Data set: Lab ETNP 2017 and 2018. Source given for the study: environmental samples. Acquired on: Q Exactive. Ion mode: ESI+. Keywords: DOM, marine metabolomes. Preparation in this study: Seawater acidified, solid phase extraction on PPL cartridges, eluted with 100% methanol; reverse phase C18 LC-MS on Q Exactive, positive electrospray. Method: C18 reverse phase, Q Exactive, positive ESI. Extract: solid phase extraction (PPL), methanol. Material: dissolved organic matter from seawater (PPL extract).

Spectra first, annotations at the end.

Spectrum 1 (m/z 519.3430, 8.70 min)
strong (>30%): 501.3323 [C29H45N2O5+ (H2O lost)] 519.3431 [precursor]
medium (5-30%): 177.0909 [C11H13O2+] 248.2007 [C16H26NO+] 475.3687 483.3215 [C29H43N2O4+ (2 H2O lost)]
weak (<5%): 93.0699 [C7H9+] 95.0490 [C6H7O+] 107.0855 [C8H11+] 109.0647 [C7H9O+] 119.0855 [C9H11+] 135.0804 147.0806 [C10H11O+]
Spectrum 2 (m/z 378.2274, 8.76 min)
strong (>30%): 95.0491 [C6H7O+] 121.1011 139.1116 [C9H15O+] 165.0910 [C10H13O2+]
medium (5-30%): 81.0699 [C6H9+] 93.0698 [C7H9+] 95.0855 [C7H11+] 123.0806 [C8H11O+] 137.0960 [C9H13O+] 156.1384 [C9H18NO+] 283.1683 [C19H23O2+ (C2H9NO3 lost)] 343.1902 [C21H27O4+ (H2O + NH3 lost)] 361.1650 361.2030
weak (<5%): 107.0856 [C8H11+] 133.1011 329.1750 [C20H25O4+ (CH7NO lost)]
Spectrum 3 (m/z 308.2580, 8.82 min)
strong (>30%): 84.0808 [C5H10N+] 308.2579 [precursor]
medium (5-30%): 182.1539 [C11H20NO+] 290.2473 [C19H32NO+ (H2O lost)]
weak (<5%): 138.1275 [C9H16N+] 164.1437 [C11H18N+] 291.1584
Spectrum 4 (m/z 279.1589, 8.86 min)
strong (>30%): 159.1168 [C12H15+] 201.1272 [C14H17O+ (C2H6O3 lost)] 219.1381 [C14H19O2+ (C2H4O2 lost)] 261.1484 [C16H21O3+ (H2O lost)] 279.1590 [precursor]
medium (5-30%): 81.0700 [C6H9+] 93.0699 [C7H9+] 95.0854 [C7H11+] 105.0698 [C8H9+] 107.0857 [C8H11+] 109.1012 [C8H13+] 119.0855 [C9H11+] 121.1013 123.0804 [C8H11O+] 131.0854 [C10H11+] 133.1012 135.0802 145.1017 147.0804 [C10H11O+] 147.1168 [C11H15+] 149.0231 [C8H5O3+] 149.0958 [C10H13O+] 159.0801 [C11H11O+] 161.0958 [C11H13O+] 163.0757 [C10H11O2+] 173.0962 [C12H13O+] 173.1323 [C13H17+] 177.1270 [C12H17O+] 187.1119 [C13H15O+ (C3H8O3 lost)] 191.1069 [C12H15O2+ (C4H8O2 lost)] 205.1223 [C13H17O2+ (C3H6O2 lost)] 219.1742 229.1222 [C15H17O2+ (CH6O2 lost)] 233.1539 [C15H21O2+ (CH2O2 lost)] 247.1328 [C15H19O3+ (CH4O lost)] 247.1693
Spectrum 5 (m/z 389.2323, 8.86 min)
strong (>30%): 81.0701 [C6H9+] 93.0698 [C7H9+] 97.0647 [C6H9O+] 105.0698 [C8H9+] 109.0650 [C7H9O+] 109.1010 [C8H13+] 119.0854 [C9H11+] 121.1012 123.0803 [C8H11O+] 133.1013 145.1010 147.0802 [C10H11O+] 149.0962 [C10H13O+] 157.1016 [C12H13+] 159.1169 [C12H15+] 161.0959 [C11H13O+] 169.1012 [C13H13+] 171.1163 [C13H15+] 173.0964 [C12H13O+] 175.1119 [C12H15O+] 185.1325 [C14H17+] 195.1168 [C15H15+] 201.0912 [C13H13O2+] 209.1326 [C16H17+] 211.1482 [C16H19+] 217.1229 [C14H17O2+] 265.1592 269.1534 [C18H21O2+] 297.1844 [C20H25O2+ (C3H8O3 lost)] 311.1629 [C20H23O3+ (C3H10O2 lost)] 329.1742 [C20H25O4+ (C3H8O lost)] 339.1588 357.1681 371.1846 371.2216 [C23H31O4+ (H2O lost)] 389.2330 [precursor]

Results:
1 (519.3430): The ion is C29H47N2O6+.
2 (378.2274): The ion is C21H32NO5+. Estimated probability 1.00.
3 (308.2580): The ion is C19H34NO2+.
4 (279.1589): The ion is C16H23O4+. Estimated probability 1.00.
5 (389.2323): The ion is C23H33O5+. Estimated probability 0.95.
